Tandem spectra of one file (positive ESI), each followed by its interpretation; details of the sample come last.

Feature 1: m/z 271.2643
55.0553; 103 C4H7+ / 57.0710; 476 C4H9+ / 69.0708; 179 C5H9+
71.0865; 318 C5H11+ / 73.0657; 60 C4H9O+ / 81.0709; 72 C6H9+
83.0864; 213 C6H11+ / 85.1020; 175 C6H13+ / 89.0605; 86
95.0862; 67 C7H11+ / 97.1018; 111 C7H13+ / 103.0760; 370 C5H11O2+
111.0811; 61 C7H11O+ / 117.0916; 236 C6H13O2+ / 121.1018; 66 C9H13+
125.0965; 58 C8H13O+ / 135.1172; 71 C10H15+ / 271.2632; 999 C17H35O2+ (precursor)
Annotation: Likely formula C17H34O2 ([M+H]+, ion C17H35O2+). Likely class: Fatty Acyls. RT = 25.3 min.
Structure candidates for C17H34O2 [M+H]+, most likely first: Methyl hexadecanoate, CCCCCCCCCCCCCCCC(=O)OC 0.38; none of these 0.62

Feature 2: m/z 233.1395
91.0551; 115 C7H7+ / 107.0862; 94 C8H11+ / 109.1019; 235 C8H13+
109.9164; 57 / 117.9033; 56 / 133.1012; 999 C10H13+
151.1120; 835 C10H15O+ (loss of CH6O4) / 161.0954; 216 / 169.1224; 269 C10H17O2+ (loss of CH2O2 + H2O)
179.1071; 384 C11H15O2+ (loss of 3 H2O) / 209.9497; 61 / 215.1276; 463
Annotation: Likely formula C11H20O5 ([M+H]+, ion C11H21O5+). RT = 25.3 min.
Structure candidates for C11H20O5 [M+H]+, most likely first: 3-hydroxyundecanedioic acid, O=C(O)CCCCCCCC(O)CC(=O)O 0.45; none of these 0.55

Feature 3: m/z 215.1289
67.0551; 65 C5H7+ / 81.0708; 45 C6H9+ / 86.8657; 41
91.0553; 74 C7H7+ / 93.0705; 72 C7H9+ / 105.0713; 41 C8H9+
107.0861; 155 C8H11+ / 109.0951; 42 / 109.1013; 278 C8H13+
111.0813; 34 / 123.1173; 43 C9H15+ (loss of C2H4O4) / 133.1014; 999 C10H13+ (loss of CH6O4)
151.1119; 770 C10H15O+ (loss of CH2O2 + H2O) / 161.0965; 177 C11H13O+ (loss of 3 H2O) / 169.1223; 49 C10H17O2+ (loss of CH2O2)
175.8212; 34 / 179.1075; 220 C11H15O2+ (loss of 2 H2O) / 215.1275; 505 C11H19O4+ (precursor)
Annotation: The ion is C11H19O4+. Co-elutes with scan 2, which gives this ion as a fragment: possibly formed in the source. RT = 25.3 min

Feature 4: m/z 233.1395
91.0473; 54 / 91.0548; 82 C7H7+ / 107.0860; 104 C8H11+
109.1018; 275 C8H13+ / 133.1013; 999 C10H13+ / 151.1119; 977 C10H15O+ (loss of CH6O4)
161.0960; 116 C11H13O+ (loss of H8O4) / 169.1224; 125 C10H17O2+ (loss of CH2O2 + H2O) / 179.1070; 240 C11H15O2+ (loss of 3 H2O)
215.1280; 348
Annotation: Likely formula C11H20O5 ([M+H]+, ion C11H21O5+). RT = 25.4 min.
Structure candidates for C11H20O5 [M+H]+, most likely first: 3-hydroxyundecanedioic acid, O=C(O)CCCCCCCC(O)CC(=O)O 0.45; none of these 0.55

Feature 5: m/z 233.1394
71.0190; 40 / 91.0549; 87 C7H7+ / 99.0450; 44 C5H7O2+
103.8874; 40 / 107.0860; 76 C8H11+ / 109.1018; 278 C8H13+
133.1014; 999 C10H13+ / 151.1119; 840 C10H15O+ (loss of CH6O4) / 161.0965; 237 C11H13O+ (loss of H8O4)
169.1228; 98 C10H17O2+ (loss of CH2O2 + H2O) / 179.1068; 337 C11H15O2+ (loss of 3 H2O) / 208.2206; 52
215.1279; 426
Annotation: Likely formula C11H20O5 ([M+H]+, ion C11H21O5+). RT = 25.4 min.
Structure candidates for C11H20O5 [M+H]+, most likely first: 3-hydroxyundecanedioic acid, O=C(O)CCCCCCCC(O)CC(=O)O 0.45; none of these 0.55

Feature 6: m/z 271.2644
55.0553; 128 C4H7+ / 57.0710; 474 C4H9+ / 59.0501; 61 C3H7O+
69.0709; 192 C5H9+ / 71.0865; 338 C5H11+ / 81.0707; 83 C6H9+
83.0863; 201 C6H11+ / 85.1020; 144 C6H13+ / 89.0604; 87
95.0862; 60 C7H11+ / 97.0652; 66 C6H9O+ / 97.1017; 147 C7H13+
103.0760; 402 C5H11O2+ / 111.0807; 65 C7H11O+ / 117.0915; 240 C6H13O2+
131.1069; 81 C7H15O2+ / 135.1172; 60 C10H15+ / 271.2632; 999 C17H35O2+ (precursor)
Annotation: Likely formula C17H34O2 ([M+H]+, ion C17H35O2+). Likely class: Fatty Acyls. RT = 25.4 min.
Structure candidates for C17H34O2 [M+H]+, most likely first: Methyl hexadecanoate, CCCCCCCCCCCCCCCC(=O)OC 0.38; none of these 0.62

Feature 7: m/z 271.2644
55.0554; 110 C4H7+ / 57.0710; 544 C4H9+ / 69.0708; 213 C5H9+
71.0865; 265 C5H11+ / 73.0657; 65 C4H9O+ / 81.0705; 67 C6H9+
83.0864; 190 C6H11+ / 85.1020; 153 C6H13+ / 89.0604; 81
95.0861; 61 C7H11+ / 97.0652; 51 C6H9O+ / 97.1017; 123 C7H13+
103.0759; 387 C5H11O2+ / 117.0914; 181 C6H13O2+ / 121.1014; 57 C9H13+
131.1071; 59 C7H15O2+ / 135.1168; 51 C10H15+ / 271.2632; 999 C17H35O2+ (precursor)
Annotation: Likely formula C17H34O2 ([M+H]+, ion C17H35O2+). Likely class: Fatty Acyls. RT = 25.4 min.
Structure candidates for C17H34O2 [M+H]+, most likely first: Methyl hexadecanoate, CCCCCCCCCCCCCCCC(=O)OC 0.38; none of these 0.62

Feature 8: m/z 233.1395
55.9316; 50 / 67.0552; 50 C5H7+ / 91.0550; 91 C7H7+
93.0708; 72 C7H9+ / 107.0862; 104 C8H11+ / 109.1017; 368 C8H13+
133.1015; 999 C10H13+ / 151.1120; 799 C10H15O+ (loss of CH6O4) / 161.0965; 129 C11H13O+ (loss of H8O4)
169.1223; 229 / 179.1071; 298 C11H15O2+ (loss of 3 H2O) / 197.1173; 82
204.9327; 60 / 215.1275; 304
Annotation: Likely formula C11H20O5 ([M+H]+, ion C11H21O5+). RT = 25.4 min.
Structure candidates for C11H20O5 [M+H]+, most likely first: 3-hydroxyundecanedioic acid, O=C(O)CCCCCCCC(O)CC(=O)O 0.45; none of these 0.55

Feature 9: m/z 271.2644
55.0554; 117 C4H7+ / 57.0709; 537 C4H9+ / 69.0708; 186 C5H9+
71.0865; 324 C5H11+ / 81.0710; 81 C6H9+ / 83.0863; 199 C6H11+
85.1020; 132 C6H13+ / 89.0604; 75 / 95.0862; 101 C7H11+
97.1018; 154 C7H13+ / 103.0759; 339 C5H11O2+ / 109.1015; 54 C8H13+
117.0913; 219 C6H13O2+ / 121.1013; 71 C9H13+ / 125.0964; 57 C8H13O+
131.1064; 84 / 135.1167; 67 C10H15+ / 271.2632; 999 C17H35O2+ (precursor)
Annotation: Likely formula C17H34O2 ([M+H]+, ion C17H35O2+). RT = 25.5 min.
Structure candidates for C17H34O2 [M+H]+, most likely first: Methyl hexadecanoate, CCCCCCCCCCCCCCCC(=O)OC 0.38; none of these 0.62

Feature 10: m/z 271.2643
55.0552; 104 C4H7+ / 57.0710; 514 C4H9+ / 69.0708; 184 C5H9+
71.0865; 303 C5H11+ / 81.0708; 95 C6H9+ / 83.0863; 157 C6H11+
85.1019; 158 C6H13+ / 89.0604; 62 / 95.0862; 78 C7H11+
97.1018; 129 C7H13+ / 103.0759; 372 C5H11O2+ / 109.1018; 54 C8H13+
117.0916; 200 C6H13O2+ / 125.0966; 50 C8H13O+ / 131.1062; 83
135.1167; 51 C10H15+ / 149.1329; 76 C11H17+ / 271.2632; 999 C17H35O2+ (precursor)
Annotation: Likely formula C17H34O2 ([M+H]+, ion C17H35O2+). Likely class: Fatty Acyls. RT = 25.5 min.
Structure candidates for C17H34O2 [M+H]+, most likely first: Methyl hexadecanoate, CCCCCCCCCCCCCCCC(=O)OC 0.38; none of these 0.62

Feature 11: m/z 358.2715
72.0819; 273 C4H10N+ / 85.1060; 60 / 86.0972; 999 C5H12N+
146.1184; 390 C7H16NO2+ / 185.1653; 654 C10H21N2O+ / 199.1815; 98 C11H23N2O+
334.7380; 74
Annotation: Likely formula C18H35N3O4 ([M+H]+, ion C18H36N3O4+). Likely class: Polypeptides. RT = 25.5 min

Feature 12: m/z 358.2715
58.9925; 56 / 72.0818; 306 C4H10N+ / 81.0424; 66
86.0971; 999 C5H12N+ / 92.8838; 57 / 106.0554; 66
134.8372; 56 / 146.1178; 317 C7H16NO2+ / 185.1657; 588 C10H21N2O+
213.1612; 82 C11H21N2O2+
Annotation: Likely formula C18H35N3O4 ([M+H]+, ion C18H36N3O4+). Likely class: Polypeptides. RT = 25.6 min

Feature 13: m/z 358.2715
64.0454; 57 / 72.0818; 282 C4H10N+ / 86.0973; 999 C5H12N+
123.9893; 68 / 146.1179; 291 C7H16NO2+ / 149.8665; 70
185.1653; 537 C10H21N2O+ / 199.1815; 103 C11H23N2O+ / 201.8396; 71
213.1590; 82 / 329.2678; 68
Annotation: Likely formula C18H35N3O4 ([M+H]+, ion C18H36N3O4+). Likely class: Polypeptides. RT = 25.6 min

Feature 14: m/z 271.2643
55.0554; 129 C4H7+ / 57.0710; 518 C4H9+ / 69.0708; 231 C5H9+
71.0865; 267 C5H11+ / 81.0706; 96 C6H9+ / 83.0863; 184 C6H11+
85.1020; 156 C6H13+ / 89.0603; 48 / 95.0861; 85 C7H11+
97.0656; 62 C6H9O+ / 97.1019; 138 C7H13+ / 103.0759; 404 C5H11O2+
111.0807; 56 C7H11O+ / 117.0913; 178 C6H13O2+ / 121.1015; 56 C9H13+
125.0963; 51 C8H13O+ / 135.1168; 46 C10H15+ / 271.2632; 999 C17H35O2+ (precursor)
Annotation: Likely formula C17H34O2 ([M+H]+, ion C17H35O2+). Likely class: Fatty Acyls. RT = 25.7 min.
Structure candidates for C17H34O2 [M+H]+, most likely first: Methyl hexadecanoate, CCCCCCCCCCCCCCCC(=O)OC 0.38; none of these 0.62

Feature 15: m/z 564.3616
87.0447; 83 C4H7O2+ / 89.0604; 999 C4H9O2+ (*CCOCCO) / 133.0862; 588 C6H13O3+ (*CCOCCOCCO)
135.1555; 38 / 177.1125; 100 C8H17O4+ (*CCOCCOCCOCCO) / 319.1734; 43
Annotation: [M+NH4]+ of C24H50O13: dodecaethylene glycol, OCCOCCOCCOCCOCCOCCOCCOCCOCCOCCOCCOCCO. Likely class: Organooxygen compounds. RT = 25.7 min.
Structure candidates for C24H50O13 [M+NH4]+, most likely first: dodecaethylene glycol, OCCOCCOCCOCCOCCOCCOCCOCCOCCOCCOCCOCCO 0.97; none of these 0.03

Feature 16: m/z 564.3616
86.0912; 29 / 87.0449; 102 C4H7O2+ / 89.0604; 999 C4H9O2+ (*CCOCCO)
133.0861; 629 C6H13O3+ (*CCOCCOCCO) / 177.1126; 114 C8H17O4+ (*CCOCCOCCOCCO) / 184.9706; 24
272.2821; 28
Annotation: [M+NH4]+ of C24H50O13: dodecaethylene glycol, OCCOCCOCCOCCOCCOCCOCCOCCOCCOCCOCCOCCO. Likely class: Organooxygen compounds. RT = 25.7 min.
Structure candidates for C24H50O13 [M+NH4]+, most likely first: dodecaethylene glycol, OCCOCCOCCOCCOCCOCCOCCOCCOCCOCCOCCOCCO 0.97; none of these 0.03

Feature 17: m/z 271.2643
55.0553; 103 C4H7+ / 57.0710; 549 C4H9+ / 69.0709; 217 C5H9+
71.0865; 290 C5H11+ / 73.0656; 54 C4H9O+ / 81.0707; 98 C6H9+
83.0864; 208 C6H11+ / 85.1020; 160 C6H13+ / 95.0863; 104 C7H11+
97.0652; 66 C6H9O+ / 97.1021; 124 C7H13+ / 103.0759; 354 C5H11O2+
107.0861; 50 C8H11+ / 117.0915; 266 C6H13O2+ / 121.1013; 65 C9H13+
125.0964; 50 C8H13O+ / 131.1068; 72 C7H15O2+ / 271.2631; 999 C17H35O2+ (precursor)
Annotation: Likely formula C17H34O2 ([M+H]+, ion C17H35O2+). Likely class: Fatty Acyls. RT = 25.7 min.
Structure candidates for C17H34O2 [M+H]+, most likely first: Methyl hexadecanoate, CCCCCCCCCCCCCCCC(=O)OC 0.38; none of these 0.62

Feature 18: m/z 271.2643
55.0552; 104 C4H7+ / 57.0710; 485 C4H9+ / 69.0709; 184 C5H9+
71.0500; 56 C4H7O+ / 71.0864; 280 C5H11+ / 73.0657; 53 C4H9O+
81.0708; 78 C6H9+ / 83.0864; 148 C6H11+ / 85.1021; 161 C6H13+
95.0864; 93 C7H11+ / 97.0655; 55 C6H9O+ / 97.1019; 110 C7H13+
103.0759; 363 C5H11O2+ / 111.0810; 58 C7H11O+ / 117.0915; 210 C6H13O2+
131.1070; 73 C7H15O2+ / 135.1171; 60 C10H15+ / 271.2632; 999 C17H35O2+ (precursor)
Annotation: Likely formula C17H34O2 ([M+H]+, ion C17H35O2+). RT = 25.7 min.
Structure candidates for C17H34O2 [M+H]+, most likely first: Methyl hexadecanoate, CCCCCCCCCCCCCCCC(=O)OC 0.38; none of these 0.62

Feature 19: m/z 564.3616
54.9784; 23 / 87.0449; 112 C4H7O2+ / 89.0605; 999 C4H9O2+ (*CCOCCO)
95.0330; 24 / 133.0862; 524 C6H13O3+ (*CCOCCOCCO) / 141.1245; 25
177.1121; 54 / 218.0588; 25 / 330.7066; 26
485.3733; 29
Annotation: [M+NH4]+ of C24H50O13: dodecaethylene glycol, OCCOCCOCCOCCOCCOCCOCCOCCOCCOCCOCCOCCO. Likely class: Organooxygen compounds. RT = 25.7 min.
Structure candidates for C24H50O13 [M+NH4]+, most likely first: dodecaethylene glycol, OCCOCCOCCOCCOCCOCCOCCOCCOCCOCCOCCOCCO 0.96; none of these 0.04

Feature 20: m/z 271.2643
55.0554; 87 C4H7+ / 57.0710; 537 C4H9+ / 69.0709; 207 C5H9+
71.0865; 300 C5H11+ / 73.0658; 55 C4H9O+ / 81.0707; 59 C6H9+
83.0865; 156 C6H11+ / 85.1021; 173 C6H13+ / 89.0605; 63
95.0860; 65 C7H11+ / 97.0654; 68 C6H9O+ / 97.1017; 128 C7H13+
103.0759; 368 C5H11O2+ / 109.1019; 52 C8H13+ / 117.0914; 197 C6H13O2+
131.1069; 81 C7H15O2+ / 135.1171; 51 C10H15+ / 271.2631; 999 C17H35O2+ (precursor)
Annotation: Likely formula C17H34O2 ([M+H]+, ion C17H35O2+). Likely class: Fatty Acyls. RT = 25.7 min.
Structure candidates for C17H34O2 [M+H]+, most likely first: Methyl hexadecanoate, CCCCCCCCCCCCCCCC(=O)OC 0.38; none of these 0.62

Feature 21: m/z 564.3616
87.0454; 75 C4H7O2+ / 89.0604; 999 C4H9O2+ (*CCOCCO) / 90.1054; 21
133.0861; 586 C6H13O3+ (*CCOCCOCCO) / 177.1124; 143 C8H17O4+ (*CCOCCOCCOCCO)
Annotation: [M+NH4]+ of C24H50O13: dodecaethylene glycol, OCCOCCOCCOCCOCCOCCOCCOCCOCCOCCOCCOCCO. Likely class: Organooxygen compounds. RT = 25.7 min.
Structure candidates for C24H50O13 [M+NH4]+, most likely first: dodecaethylene glycol, OCCOCCOCCOCCOCCOCCOCCOCCOCCOCCOCCOCCO 0.97; none of these 0.03

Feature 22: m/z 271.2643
55.0553; 108 C4H7+ / 57.0710; 493 C4H9+ / 69.0709; 229 C5H9+
71.0865; 307 C5H11+ / 73.0657; 63 C4H9O+ / 81.0707; 81 C6H9+
83.0863; 185 C6H11+ / 85.1020; 163 C6H13+ / 95.0862; 76 C7H11+
97.0655; 55 C6H9O+ / 97.1017; 118 C7H13+ / 103.0759; 388 C5H11O2+
107.0858; 58 C8H11+ / 117.0914; 241 C6H13O2+ / 121.1016; 56 C9H13+
131.1067; 84 C7H15O2+ / 135.1169; 55 C10H15+ / 271.2633; 999 C17H35O2+ (precursor)
Annotation: Likely formula C17H34O2 ([M+H]+, ion C17H35O2+). RT = 25.8 min.
Structure candidates for C17H34O2 [M+H]+, most likely first: Methyl hexadecanoate, CCCCCCCCCCCCCCCC(=O)OC 0.38; none of these 0.62

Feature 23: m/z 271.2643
55.0553; 111 C4H7+ / 57.0709; 542 C4H9+ / 69.0709; 197 C5H9+
71.0865; 318 C5H11+ / 81.0707; 97 C6H9+ / 83.0864; 203 C6H11+
85.1020; 158 C6H13+ / 89.0604; 62 / 95.0862; 70 C7H11+
97.0655; 73 C6H9O+ / 97.1018; 128 C7H13+ / 103.0759; 370 C5H11O2+
109.1017; 63 C8H13+ / 111.0810; 61 C7H11O+ / 117.0914; 244 C6H13O2+
131.1068; 57 C7H15O2+ / 149.1326; 67 C11H17+ / 271.2631; 999 C17H35O2+ (precursor)
Annotation: Likely formula C17H34O2 ([M+H]+, ion C17H35O2+). Likely class: Fatty Acyls. RT = 25.8 min.
Structure candidates for C17H34O2 [M+H]+, most likely first: Methyl hexadecanoate, CCCCCCCCCCCCCCCC(=O)OC 0.38; none of these 0.62

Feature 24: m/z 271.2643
55.0553; 97 C4H7+ / 57.0710; 498 C4H9+ / 69.0709; 220 C5H9+
71.0865; 325 C5H11+ / 73.0656; 68 C4H9O+ / 81.0706; 88 C6H9+
83.0863; 206 C6H11+ / 85.1020; 181 C6H13+ / 89.0605; 52
95.0863; 83 C7H11+ / 97.0653; 51 C6H9O+ / 97.1019; 117 C7H13+
103.0760; 371 C5H11O2+ / 111.1172; 51 C8H15+ / 117.0914; 195 C6H13O2+
125.0962; 64 C8H13O+ / 131.1068; 76 C7H15O2+ / 271.2632; 999 C17H35O2+ (precursor)
Annotation: Likely formula C17H34O2 ([M+H]+, ion C17H35O2+). Likely class: Fatty Acyls. RT = 25.8 min.
Structure candidates for C17H34O2 [M+H]+, most likely first: Methyl hexadecanoate, CCCCCCCCCCCCCCCC(=O)OC 0.38; none of these 0.62

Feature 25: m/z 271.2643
55.0553; 83 C4H7+ / 57.0710; 460 C4H9+ / 69.0709; 207 C5H9+
71.0865; 332 C5H11+ / 73.0656; 67 C4H9O+ / 81.0707; 73 C6H9+
83.0864; 195 C6H11+ / 85.1021; 154 C6H13+ / 95.0863; 77 C7H11+
97.0656; 47 C6H9O+ / 97.1018; 132 C7H13+ / 103.0760; 325 C5H11O2+
111.0807; 51 C7H11O+ / 117.0915; 223 C6H13O2+ / 125.0965; 47 C8H13O+
131.1067; 56 C7H15O2+ / 135.1169; 48 C10H15+ / 271.2632; 999 C17H35O2+ (precursor)
Annotation: Likely formula C17H34O2 ([M+H]+, ion C17H35O2+). Likely class: Fatty Acyls. RT = 25.8 min.
Structure candidates for C17H34O2 [M+H]+, most likely first: Methyl hexadecanoate, CCCCCCCCCCCCCCCC(=O)OC 0.38; none of these 0.62

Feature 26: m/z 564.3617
87.0448; 89 C4H7O2+ / 89.0605; 999 C4H9O2+ (*CCOCCO) / 133.0861; 581 C6H13O3+ (*CCOCCOCCO)
177.1121; 126
Annotation: [M+NH4]+ of C24H50O13: dodecaethylene glycol, OCCOCCOCCOCCOCCOCCOCCOCCOCCOCCOCCOCCO. Likely class: Organooxygen compounds. RT = 25.8 min.
Structure candidates for C24H50O13 [M+NH4]+, most likely first: dodecaethylene glycol, OCCOCCOCCOCCOCCOCCOCCOCCOCCOCCOCCOCCO 0.97; none of these 0.03

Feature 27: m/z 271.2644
55.0553; 140 C4H7+ / 57.0710; 494 C4H9+ / 69.0708; 186 C5H9+
71.0865; 283 C5H11+ / 81.0708; 94 C6H9+ / 83.0864; 190 C6H11+
85.1020; 155 C6H13+ / 89.0605; 48 / 95.0861; 68 C7H11+
97.0654; 75 C6H9O+ / 97.1019; 138 C7H13+ / 103.0760; 377 C5H11O2+
107.0862; 51 C8H11+ / 117.0916; 161 C6H13O2+ / 131.1067; 58 C7H15O2+
135.1169; 54 C10H15+ / 139.1116; 51 C9H15O+ / 271.2632; 999 C17H35O2+ (precursor)
Annotation: Likely formula C17H34O2 ([M+H]+, ion C17H35O2+). Likely class: Fatty Acyls. RT = 25.9 min.
Structure candidates for C17H34O2 [M+H]+, most likely first: Methyl hexadecanoate, CCCCCCCCCCCCCCCC(=O)OC 0.38; none of these 0.62

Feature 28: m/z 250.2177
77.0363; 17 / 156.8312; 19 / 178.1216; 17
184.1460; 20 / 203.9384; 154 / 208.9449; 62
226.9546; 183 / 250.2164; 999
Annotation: Unassigned. RT = 25.9 min

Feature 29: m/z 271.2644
55.0553; 102 C4H7+ / 57.0709; 510 C4H9+ / 59.0501; 56 C3H7O+
69.0708; 216 C5H9+ / 71.0865; 264 C5H11+ / 73.0657; 57 C4H9O+
81.0708; 96 C6H9+ / 83.0863; 168 C6H11+ / 85.1021; 137 C6H13+
95.0861; 79 C7H11+ / 97.0655; 55 C6H9O+ / 97.1017; 132 C7H13+
103.0760; 353 C5H11O2+ / 117.0914; 198 C6H13O2+ / 121.1015; 62 C9H13+
131.1069; 56 C7H15O2+ / 135.1171; 67 C10H15+ / 271.2632; 999 C17H35O2+ (precursor)
Annotation: Likely formula C17H34O2 ([M+H]+, ion C17H35O2+). Likely class: Fatty Acyls. RT = 25.9 min.
Structure candidates for C17H34O2 [M+H]+, most likely first: Methyl hexadecanoate, CCCCCCCCCCCCCCCC(=O)OC 0.38; none of these 0.62

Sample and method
Organism: Streptomyces coelicolor
MS platform: Diones UltiMate 3000
Preparation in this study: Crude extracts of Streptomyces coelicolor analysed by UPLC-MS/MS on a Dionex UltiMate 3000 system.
Dataset: Streptomyces data August 2019
Tags: Streptomyces
